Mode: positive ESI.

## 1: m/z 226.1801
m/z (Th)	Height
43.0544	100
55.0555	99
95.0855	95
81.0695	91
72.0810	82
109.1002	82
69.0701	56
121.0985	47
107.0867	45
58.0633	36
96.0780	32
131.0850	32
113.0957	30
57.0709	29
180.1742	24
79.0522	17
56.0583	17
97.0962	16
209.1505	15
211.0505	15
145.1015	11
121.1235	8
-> The ion is C13H24NO2+. Estimated probability 1.00. Elutes at 6601 s.
Peaks: 180.1742: C12H22N+ (CH2O2 lost); 145.1015: C11H13+ (C2H11NO2 lost); 131.0850: C10H11+ (C3H13NO2 lost); 113.0957: C7H13O+; 109.1002: C8H13+; 95.0855: C7H11+; 81.0695: C6H9+; 72.0810: C4H10N+; 69.0701: C5H9+; 43.0544: C3H7+

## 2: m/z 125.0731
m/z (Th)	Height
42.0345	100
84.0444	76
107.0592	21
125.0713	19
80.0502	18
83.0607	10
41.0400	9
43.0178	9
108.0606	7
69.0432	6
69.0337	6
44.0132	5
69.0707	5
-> The ion is C6H9N2O+. Estimated probability 0.91. Elutes at 6624 s.
Peaks: 125.0713: C6H9N2O+ (precursor); 84.0444: C4H6NO+ (C2H3N lost); 83.0607: C4H7N2+ (C2H2O lost); 80.0502: C5H6N+ (CH3NO lost); 69.0707: C5H9+ (CN2O lost); 69.0337: C4H5O+ (C2H4N2 lost); 44.0132: CH2NO+ (C5H7N lost); 43.0178: C2H3O+ (C4H6N2 lost); 42.0345: C2H4N+ (C4H5NO lost)

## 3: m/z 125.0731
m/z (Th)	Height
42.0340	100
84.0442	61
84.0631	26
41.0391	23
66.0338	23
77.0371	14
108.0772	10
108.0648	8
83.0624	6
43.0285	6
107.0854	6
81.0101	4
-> The ion is C6H9N2O+. Estimated probability 0.91. Elutes at 6622 s.
Peaks: 84.0442: C4H6NO+ (C2H3N lost); 66.0338: C4H4N+ (C2H5NO lost); 42.0340: C2H4N+ (C4H5NO lost); 41.0391: C3H5+ (C3H4N2O lost)

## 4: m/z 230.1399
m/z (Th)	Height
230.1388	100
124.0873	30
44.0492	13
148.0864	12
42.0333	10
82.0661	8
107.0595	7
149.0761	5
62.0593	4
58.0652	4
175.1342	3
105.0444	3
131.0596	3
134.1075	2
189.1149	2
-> The ion is C12H16N5+. Likely class: Diazines. Estimated probability 0.94. Elutes at 6603 s.
Peaks: 230.1388: C12H16N5+ (precursor); 148.0864: C8H10N3+ (C4H6N2 lost); 131.0596: C8H7N2+ (C4H9N3 lost); 124.0873: C6H10N3+; 107.0595: C6H7N2+; 105.0444: C6H5N2+; 58.0652: C3H8N+; 44.0492: C2H6N+; 42.0333: C2H4N+

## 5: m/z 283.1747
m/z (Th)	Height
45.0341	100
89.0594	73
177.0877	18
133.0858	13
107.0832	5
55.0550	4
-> [M+H]+ of C12H26O7: Hexaethylene glycol, OCCOCCOCCOCCOCCOCCO, or an isomer much like it. Likely class: Organooxygen compounds. Estimated probability 0.95. Elutes at 6626 s.
Peaks: 133.0858: C6H13O3+; 89.0594: C4H9O2+; 55.0550: C4H7+; 45.0341: C2H5O+
Candidates for C12H26O7 [M+H]+, with the chance of each: Hexaethylene glycol, OCCOCCOCCOCCOCCOCCO: 0.48; not listed: 0.52

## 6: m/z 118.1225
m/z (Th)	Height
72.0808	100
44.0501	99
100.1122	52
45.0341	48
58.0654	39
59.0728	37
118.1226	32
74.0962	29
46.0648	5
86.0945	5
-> Neutral formula C6H15NO ([M+H]+); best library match N,N-Diethylethanolamine, SMILES CCN(CC)CCO. (Organic nitrogen compounds / Organonitrogen compounds). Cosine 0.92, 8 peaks. Elutes at 6632 s.
Peaks: 118.1226: C6H16NO+ (precursor); 100.1122: C6H14N+ (H2O lost); 74.0962: C4H12N+ (C2H4O lost); 72.0808: C4H10N+ (C2H6O lost); 58.0654: C3H8N+ (C3H8O lost); 46.0648: C2H8N+ (C4H8O lost); 45.0341: C2H5O+ (C4H11N lost); 44.0501: C2H6N+ (C4H10O lost)

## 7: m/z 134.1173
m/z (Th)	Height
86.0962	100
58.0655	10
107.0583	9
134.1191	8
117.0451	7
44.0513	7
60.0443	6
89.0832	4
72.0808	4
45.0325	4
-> C6H16NO2+; most likely C6H15NO2 as [M+H]+. No structure assigned. Estimated probability 0.92. Elutes at 6601 s.
Peaks: 86.0962: C5H12N+ (CH4O2 lost); 72.0808: C4H10N+ (C2H6O2 lost); 60.0443: C2H6NO+ (C4H10O lost); 58.0655: C3H8N+ (C3H8O2 lost); 45.0325: C2H5O+ (C4H11NO lost)

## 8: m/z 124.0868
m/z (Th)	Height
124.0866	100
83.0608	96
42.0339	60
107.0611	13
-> The ion is C6H10N3+. Estimated probability 1.00. Elutes at 6644 s.
Peaks: 124.0866: C6H10N3+ (precursor); 107.0611: C6H7N2+ (NH3 lost); 83.0608: C4H7N2+ (C2H3N lost); 42.0339: C2H4N+ (C4H6N2 lost)

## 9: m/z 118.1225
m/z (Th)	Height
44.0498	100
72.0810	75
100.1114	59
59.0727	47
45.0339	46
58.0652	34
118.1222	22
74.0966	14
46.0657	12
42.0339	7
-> [M+H]+, C6H15NO, CCN(CC)CCO, N,N-Diethylethanolamine [level 2]. Compound class: Organonitrogen compounds. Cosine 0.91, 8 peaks. Elutes at 6597 s.
Peaks: 118.1222: C6H16NO+ (precursor); 100.1114: C6H14N+ (H2O lost); 74.0966: C4H12N+ (C2H4O lost); 72.0810: C4H10N+ (C2H6O lost); 58.0652: C3H8N+ (C3H8O lost); 46.0657: C2H8N+ (C4H8O lost); 45.0339: C2H5O+ (C4H11N lost); 44.0498: C2H6N+ (C4H10O lost)

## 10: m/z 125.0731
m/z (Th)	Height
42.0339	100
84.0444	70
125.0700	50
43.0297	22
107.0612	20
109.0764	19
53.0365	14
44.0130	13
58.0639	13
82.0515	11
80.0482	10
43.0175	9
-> The ion is C6H9N2O+. Estimated probability 0.92. Elutes at 6627 s.
Peaks: 125.0700: C6H9N2O+ (precursor); 107.0612: C6H7N2+ (H2O lost); 84.0444: C4H6NO+ (C2H3N lost); 44.0130: CH2NO+ (C5H7N lost); 43.0175: C2H3O+ (C4H6N2 lost); 42.0339: C2H4N+ (C4H5NO lost)

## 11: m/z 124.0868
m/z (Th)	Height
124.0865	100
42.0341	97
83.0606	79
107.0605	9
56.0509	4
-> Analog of 2,3,5-Trimethylpyrazine (Cc1cnc(C)c(C)n1); mass difference +0.9952, +N -CH. That gives C6H9N3 ([M+H]+). The scaffold is a hypothesis. Elutes at 6642 s.
Peaks: 124.0865: C6H10N3+ (precursor); 107.0605: C6H7N2+ (NH3 lost); 83.0606: C4H7N2+ (C2H3N lost); 42.0341: C2H4N+ (C4H6N2 lost)

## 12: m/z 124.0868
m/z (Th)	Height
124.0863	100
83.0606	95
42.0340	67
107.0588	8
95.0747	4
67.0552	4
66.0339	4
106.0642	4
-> The ion is C6H10N3+. Estimated probability 1.00. Elutes at 6611 s.
Peaks: 124.0863: C6H10N3+ (precursor); 83.0606: C4H7N2+ (C2H3N lost); 66.0339: C4H4N+ (C2H6N2 lost); 42.0340: C2H4N+ (C4H6N2 lost)

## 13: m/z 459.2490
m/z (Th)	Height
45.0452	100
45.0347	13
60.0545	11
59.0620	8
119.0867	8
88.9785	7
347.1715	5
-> Unknown. Elutes at 6623 s.

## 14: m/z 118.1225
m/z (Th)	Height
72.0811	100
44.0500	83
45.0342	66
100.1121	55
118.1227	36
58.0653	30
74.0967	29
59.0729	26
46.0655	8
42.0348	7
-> Putatively N,N-Diethylethanolamine (C6H15NO, [M+H]+): CCN(CC)CCO. Class: Organonitrogen compounds. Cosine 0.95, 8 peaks. Elutes at 6630 s.
Peaks: 118.1227: C6H16NO+ (precursor); 100.1121: C6H14N+ (H2O lost); 74.0967: C4H12N+ (C2H4O lost); 72.0811: C4H10N+ (C2H6O lost); 58.0653: C3H8N+ (C3H8O lost); 46.0655: C2H8N+ (C4H8O lost); 45.0342: C2H5O+ (C4H11N lost); 44.0500: C2H6N+ (C4H10O lost)

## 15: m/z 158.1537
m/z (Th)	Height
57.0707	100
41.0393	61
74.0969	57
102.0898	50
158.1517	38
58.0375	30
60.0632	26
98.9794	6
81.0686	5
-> C9H20NO+; most likely C9H19NO as [M+H]+. No structure assigned. Estimated probability 0.92. Elutes at 6592 s.
Peaks: 74.0969: C4H12N+ (C5H8O lost); 57.0707: C4H9+; 41.0393: C3H5+
Candidates for C9H19NO [M+H]+, with the chance of each: 3-methyl-N-(2-methylpropyl)butanamide, CC(C)CNC(=O)CC(C)C: 0.08; N-butylpentanamide, CCCCNC(=O)CCCC: 0.04; N-butyl-2,2-dimethylpropanamide, CCCCNC(=O)C(C)(C)C: 0.04; not listed: 0.84

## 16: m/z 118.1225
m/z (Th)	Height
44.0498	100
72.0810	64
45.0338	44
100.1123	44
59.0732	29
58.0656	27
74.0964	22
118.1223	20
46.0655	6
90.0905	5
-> Putatively N,N-Diethylethanolamine (C6H15NO, [M+H]+): CCN(CC)CCO. (Organonitrogen compounds). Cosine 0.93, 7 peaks. Elutes at 6599 s.
Peaks: 118.1223: C6H16NO+ (precursor); 100.1123: C6H14N+ (H2O lost); 74.0964: C4H12N+ (C2H4O lost); 72.0810: C4H10N+ (C2H6O lost); 58.0656: C3H8N+ (C3H8O lost); 46.0655: C2H8N+ (C4H8O lost); 45.0338: C2H5O+ (C4H11N lost); 44.0498: C2H6N+ (C4H10O lost)

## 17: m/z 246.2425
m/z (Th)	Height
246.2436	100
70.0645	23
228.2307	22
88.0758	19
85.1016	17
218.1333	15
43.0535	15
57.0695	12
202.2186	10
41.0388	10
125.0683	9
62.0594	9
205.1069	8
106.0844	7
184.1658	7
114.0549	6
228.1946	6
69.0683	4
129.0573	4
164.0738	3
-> C14H32NO2+; most likely C14H31NO2 as [M+H]+. No structure assigned. Estimated probability 0.91. Elutes at 6650 s.
Peaks: 246.2436: C14H32NO2+ (precursor); 88.0758: C4H10NO+; 85.1016: C6H13+; 70.0645: C4H8N+; 62.0594: C2H8NO+; 57.0695: C4H9+; 43.0535: C3H7+; 41.0388: C3H5+
Candidates, with the chance of each: 2-[decyl(2-hydroxyethyl)amino]ethanol, CCCCCCCCCCN(CCO)CCO as [M+H]+: 0.34; Myristic acid, CCCCCCCCCCCCCC(=O)O as [M+NH4]+: 0.08; not listed: 0.58

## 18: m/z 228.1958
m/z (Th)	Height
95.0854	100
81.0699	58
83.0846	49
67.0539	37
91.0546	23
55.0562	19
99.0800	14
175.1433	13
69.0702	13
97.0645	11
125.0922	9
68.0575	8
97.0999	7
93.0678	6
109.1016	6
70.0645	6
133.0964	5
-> The ion is C13H26NO2+. Estimated probability 1.00. Elutes at 6621 s.
Peaks: 109.1016: C8H13+; 99.0800: C6H11O+; 97.0645: C6H9O+; 95.0854: C7H11+; 91.0546: C7H7+; 83.0846: C6H11+; 81.0699: C6H9+; 70.0645: C4H8N+; 69.0702: C5H9+; 67.0539: C5H7+

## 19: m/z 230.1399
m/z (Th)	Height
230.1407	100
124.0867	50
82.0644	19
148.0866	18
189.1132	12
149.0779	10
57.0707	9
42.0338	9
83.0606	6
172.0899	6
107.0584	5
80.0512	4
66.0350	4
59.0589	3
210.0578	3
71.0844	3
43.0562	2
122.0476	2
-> The ion is C12H16N5+. Likely class: Diazines. Estimated probability 0.94. Elutes at 6638 s.
Peaks: 230.1407: C12H16N5+ (precursor); 189.1132: C10H13N4+ (C2H3N lost); 148.0866: C8H10N3+ (C4H6N2 lost); 124.0867: C6H10N3+; 83.0606: C4H7N2+; 82.0644: C5H8N+; 57.0707: C4H9+; 42.0338: C2H4N+

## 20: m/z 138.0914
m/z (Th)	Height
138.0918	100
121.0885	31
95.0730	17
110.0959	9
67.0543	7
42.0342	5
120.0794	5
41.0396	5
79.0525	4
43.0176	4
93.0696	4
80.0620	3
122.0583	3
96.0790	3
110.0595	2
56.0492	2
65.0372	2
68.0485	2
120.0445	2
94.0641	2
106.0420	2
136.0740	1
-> C8H12NO+; most likely C8H11NO as [M+H]+. No structure assigned. Estimated probability 0.73. Elutes at 6613 s.
Peaks: 138.0918: C8H12NO+ (precursor); 121.0885: C8H11N+•; 110.0959: C7H12N+ (CO lost); 110.0595: C6H8NO+ (C2H4 lost); 94.0641: C6H8N+ (C2H4O lost); 93.0696: C7H9+ (CH3NO lost); 68.0485: C4H6N+ (C4H6O lost); 67.0543: C5H7+ (C3H5NO lost); 56.0492: C3H6N+ (C5H6O lost); 43.0176: C2H3O+ (C6H9N lost); 42.0342: C2H4N+ (C6H8O lost)
Candidates, with the chance of each: 2,4,6-Trimethylpyridine 1-oxide, Cc1cc(C)[n+]([O-])c(C)c1 as [M+H]+: 0.25; 1-hydroxy-2,4,5-trimethylpyridin-1-ium, Cc1cc(C)[n+](O)cc1C as [M]+: 0.13; 1-hydroxy-2,3,6-trimethylpyridin-1-ium, Cc1ccc(C)[n+](O)c1C as [M]+: 0.09; 1-hydroxy-2,3,4-trimethylpyridin-1-ium, Cc1cc[n+](O)c(C)c1C as [M]+: 0.07; 2,3,5-trimethyl-1-oxidopyridin-1-ium, Cc1cc(C)c(C)[n+]([O-])c1 as [M+H]+: 0.04; not listed: 0.42

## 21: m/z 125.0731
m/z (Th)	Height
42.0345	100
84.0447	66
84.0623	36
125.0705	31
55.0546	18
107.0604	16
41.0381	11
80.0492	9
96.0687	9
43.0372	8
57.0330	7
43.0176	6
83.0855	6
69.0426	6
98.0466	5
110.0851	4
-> The ion is C6H9N2O+. Estimated probability 0.91. Elutes at 6586 s.
Peaks: 125.0705: C6H9N2O+ (precursor); 107.0604: C6H7N2+ (H2O lost); 84.0447: C4H6NO+ (C2H3N lost); 80.0492: C5H6N+ (CH3NO lost); 57.0330: C3H5O+ (C3H4N2 lost); 55.0546: C4H7+ (C2H2N2O lost); 43.0176: C2H3O+ (C4H6N2 lost); 42.0345: C2H4N+ (C4H5NO lost); 41.0381: C3H5+ (C3H4N2O lost)

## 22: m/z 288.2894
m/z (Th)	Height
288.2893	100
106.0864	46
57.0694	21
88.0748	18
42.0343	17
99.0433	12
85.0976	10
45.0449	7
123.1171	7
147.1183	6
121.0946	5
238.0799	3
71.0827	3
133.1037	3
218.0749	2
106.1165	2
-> The ion is C17H38NO2+. Estimated probability 1.00. Elutes at 6607 s.
Peaks: 288.2893: C17H38NO2+ (precursor); 123.1171: C9H15+; 57.0694: C4H9+

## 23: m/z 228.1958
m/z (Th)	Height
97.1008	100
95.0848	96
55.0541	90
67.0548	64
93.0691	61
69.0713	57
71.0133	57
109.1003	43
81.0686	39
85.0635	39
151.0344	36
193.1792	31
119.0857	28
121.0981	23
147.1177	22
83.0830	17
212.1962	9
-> The ion is C13H26NO2+. Estimated probability 0.99. Elutes at 6619 s.
Peaks: 119.0857: C9H11+; 109.1003: C8H13+; 97.1008: C7H13+; 95.0848: C7H11+; 93.0691: C7H9+; 71.0133: C3H3O2+; 67.0548: C5H7+; 55.0541: C4H7+

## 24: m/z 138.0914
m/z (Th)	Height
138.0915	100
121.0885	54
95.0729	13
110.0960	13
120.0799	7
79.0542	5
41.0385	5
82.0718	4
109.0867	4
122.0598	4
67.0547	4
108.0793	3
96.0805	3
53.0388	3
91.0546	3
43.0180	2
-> C8H12NO+; most likely C8H11NO as [M+H]+. No structure assigned. Estimated probability 0.73. Elutes at 6612 s.
Peaks: 138.0915: C8H12NO+ (precursor); 122.0598: C7H8NO+ (CH4 lost); 121.0885: C8H11N+•; 120.0799: C8H10N+ (H2O lost); 110.0960: C7H12N+ (CO lost); 96.0805: C6H10N+ (C2H2O lost); 91.0546: C7H7+ (CH5NO lost); 79.0542: C6H7+ (C2H5NO lost); 67.0547: C5H7+ (C3H5NO lost); 53.0388: C4H5+ (C4H7NO lost); 43.0180: C2H3O+ (C6H9N lost); 41.0385: C3H5+ (C5H7NO lost)
Candidates, with the chance of each: 2,4,6-Trimethylpyridine 1-oxide, Cc1cc(C)[n+]([O-])c(C)c1 as [M+H]+: 0.25; 1-hydroxy-2,4,5-trimethylpyridin-1-ium, Cc1cc(C)[n+](O)cc1C as [M]+: 0.13; 1-hydroxy-2,3,6-trimethylpyridin-1-ium, Cc1ccc(C)[n+](O)c1C as [M]+: 0.09; 1-hydroxy-2,3,4-trimethylpyridin-1-ium, Cc1cc[n+](O)c(C)c1C as [M]+: 0.07; 2,3,5-trimethyl-1-oxidopyridin-1-ium, Cc1cc(C)c(C)[n+]([O-])c1 as [M+H]+: 0.04; not listed: 0.42

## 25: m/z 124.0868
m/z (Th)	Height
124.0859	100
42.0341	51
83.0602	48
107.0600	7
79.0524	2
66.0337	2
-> The ion is C6H10N3+. Estimated probability 1.00. Elutes at 6609 s.
Peaks: 124.0859: C6H10N3+ (precursor); 107.0600: C6H7N2+ (NH3 lost); 83.0602: C4H7N2+ (C2H3N lost); 66.0337: C4H4N+ (C2H6N2 lost); 42.0341: C2H4N+ (C4H6N2 lost)

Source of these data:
Organism or sample type: Homo sapiens
MS platform: 6545 Q-TOF LC/MS
Study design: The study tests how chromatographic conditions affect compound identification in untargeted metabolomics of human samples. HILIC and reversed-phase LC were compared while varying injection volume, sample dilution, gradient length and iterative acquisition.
Dose: 10 uL injection
Data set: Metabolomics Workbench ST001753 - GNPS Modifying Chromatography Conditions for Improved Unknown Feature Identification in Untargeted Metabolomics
